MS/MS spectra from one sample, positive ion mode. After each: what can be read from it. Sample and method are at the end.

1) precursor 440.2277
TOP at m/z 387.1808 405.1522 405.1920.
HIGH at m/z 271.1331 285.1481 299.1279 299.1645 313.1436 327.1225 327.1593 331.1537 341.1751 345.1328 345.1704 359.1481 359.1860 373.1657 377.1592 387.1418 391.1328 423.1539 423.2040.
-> Ion C22H34NO8+, likely [M+NH4]+ of C22H30O8; structure open. It comes off at 380 s.
Fragment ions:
405.1920 = C22H29O7+ loss of H2O + NH3
387.1808 = C22H27O6+ loss of 2 H2O + NH3
377.1592 = C20H25O7+ loss of C2H9NO
373.1657 = C21H25O6+ loss of CH9NO2
359.1860 = C21H27O5+ loss of CH7NO3
359.1481 = C20H23O6+ loss of C2H11NO2
345.1704 = C20H25O5+ loss of C2H9NO3
345.1328 = C19H21O6+ loss of C3H13NO2
341.1751 = C21H25O4+ loss of CH9NO4
331.1537 = C19H23O5+ loss of C3H11NO3
327.1593 = C20H23O4+ loss of C2H11NO4
327.1225 = C19H19O5+ loss of C3H15NO3
313.1436 = C19H21O4+ loss of C3H13NO4
299.1645 = C19H23O3+ loss of C3H11NO5

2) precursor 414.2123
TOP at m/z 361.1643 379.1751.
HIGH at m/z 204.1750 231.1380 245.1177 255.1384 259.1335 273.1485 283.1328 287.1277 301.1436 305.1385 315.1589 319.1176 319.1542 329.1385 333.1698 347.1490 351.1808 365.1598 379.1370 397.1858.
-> The ion is C20H32NO8+. It comes off at 381 s.
Fragment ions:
397.1858 = C20H29O8+ loss of NH3
379.1751 = C20H27O7+ loss of H2O + NH3
365.1598 = C19H25O7+ loss of CH7NO
361.1643 = C20H25O6+ loss of 2 H2O + NH3
351.1808 = C19H27O6+ loss of CH5NO2
347.1490 = C19H23O6+ loss of CH9NO2
333.1698 = C19H25O5+ loss of CH7NO3
329.1385 = C19H21O5+ loss of CH11NO3
319.1542 = C18H23O5+ loss of C2H9NO3
319.1176 = C17H19O6+ loss of C3H13NO2
315.1589 = C19H23O4+ loss of CH9NO4
305.1385 = C17H21O5+ loss of C3H11NO3
301.1436 = C18H21O4+ loss of C2H11NO4
287.1277 = C17H19O4+ loss of C3H13NO4
283.1328 = C18H19O3+ loss of C2H13NO5
273.1485 = C17H21O3+ loss of C3H11NO5
255.1384 = C17H19O2+ loss of C3H13NO6
231.1380 = C15H19O2+ loss of C5H13NO6
204.1750 = C14H22N+

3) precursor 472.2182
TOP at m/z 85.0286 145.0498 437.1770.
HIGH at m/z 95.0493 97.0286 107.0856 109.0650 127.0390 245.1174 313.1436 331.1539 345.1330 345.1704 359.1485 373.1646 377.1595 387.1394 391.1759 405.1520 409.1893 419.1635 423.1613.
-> The ion is C22H34NO10+. It comes off at 381 s.
Fragment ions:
391.1759 = C21H27O7+ loss of CH7NO3
377.1595 = C20H25O7+ loss of C2H9NO3
373.1646 = C21H25O6+ loss of CH9NO4
359.1485 = C20H23O6+ loss of C2H11NO4
345.1704 = C20H25O5+ loss of C2H9NO5
345.1330 = C19H21O6+ loss of C3H13NO4
331.1539 = C19H23O5+ loss of C3H11NO5
313.1436 = C19H21O4+ loss of C3H13NO6
245.1174 = C15H17O3+
145.0498 = C6H9O4+
127.0390 = C6H7O3+
109.0650 = C7H9O+
107.0856 = C8H11+
97.0286 = C5H5O2+
95.0493 = C6H7O+
85.0286 = C4H5O2+

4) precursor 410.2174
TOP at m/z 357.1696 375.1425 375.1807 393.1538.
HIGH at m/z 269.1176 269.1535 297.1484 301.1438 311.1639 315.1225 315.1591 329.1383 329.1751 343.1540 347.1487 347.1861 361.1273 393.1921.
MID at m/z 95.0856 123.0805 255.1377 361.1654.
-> Ion C21H32NO7+, likely [M+NH4]+ of C21H28O7; structure open. It comes off at 382 s.
Fragment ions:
393.1921 = C21H29O7+ loss of NH3
375.1807 = C21H27O6+ loss of H2O + NH3
361.1654 = C20H25O6+ loss of CH7NO
357.1696 = C21H25O5+ loss of 2 H2O + NH3
347.1861 = C20H27O5+ loss of CH5NO2
347.1487 = C19H23O6+ loss of C2H9NO
343.1540 = C20H23O5+ loss of CH9NO2
329.1751 = C20H25O4+ loss of CH7NO3
329.1383 = C19H21O5+ loss of C2H11NO2
315.1591 = C19H23O4+ loss of C2H9NO3
315.1225 = C18H19O5+ loss of C3H13NO2
311.1639 = C20H23O3+ loss of CH9NO4
301.1438 = C18H21O4+ loss of C3H11NO3
297.1484 = C19H21O3+ loss of C2H11NO4
269.1535 = C18H21O2+ loss of C3H11NO5
123.0805 = C8H11O+
95.0856 = C7H11+

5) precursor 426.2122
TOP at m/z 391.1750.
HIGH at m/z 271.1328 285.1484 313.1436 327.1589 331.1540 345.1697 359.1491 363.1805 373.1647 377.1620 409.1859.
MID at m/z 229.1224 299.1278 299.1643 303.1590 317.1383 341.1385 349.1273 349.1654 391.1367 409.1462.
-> Ion C21H32NO8+, likely [M+NH4]+ of C21H28O8; structure open. It comes off at 382 s.
Fragment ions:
409.1859 = C21H29O8+ loss of NH3
391.1750 = C21H27O7+ loss of H2O + NH3
373.1647 = C21H25O6+ loss of 2 H2O + NH3
363.1805 = C20H27O6+ loss of CH5NO2
359.1491 = C20H23O6+ loss of CH9NO2
349.1654 = C19H25O6+ loss of C2H7NO2
349.1273 = C18H21O7+ loss of C3H11NO
345.1697 = C20H25O5+ loss of CH7NO3
341.1385 = C20H21O5+ loss of CH11NO3
331.1540 = C19H23O5+ loss of C2H9NO3
327.1589 = C20H23O4+ loss of CH9NO4
317.1383 = C18H21O5+ loss of C3H11NO3
313.1436 = C19H21O4+ loss of C2H11NO4
303.1590 = C18H23O4+ loss of C3H9NO4
299.1643 = C19H23O3+ loss of C2H9NO5
299.1278 = C18H19O4+ loss of C3H13NO4
285.1484 = C18H21O3+ loss of C3H11NO5
229.1224 = C15H17O2+ loss of C6H15NO6

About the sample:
Source given for the study: Ocean Environmental Samples
Mass spectrometer: Q Exactive
Run details: method: Q Exactive LC-MS
Dataset: 220420 PlumesBlooms EnvMetabOrbi
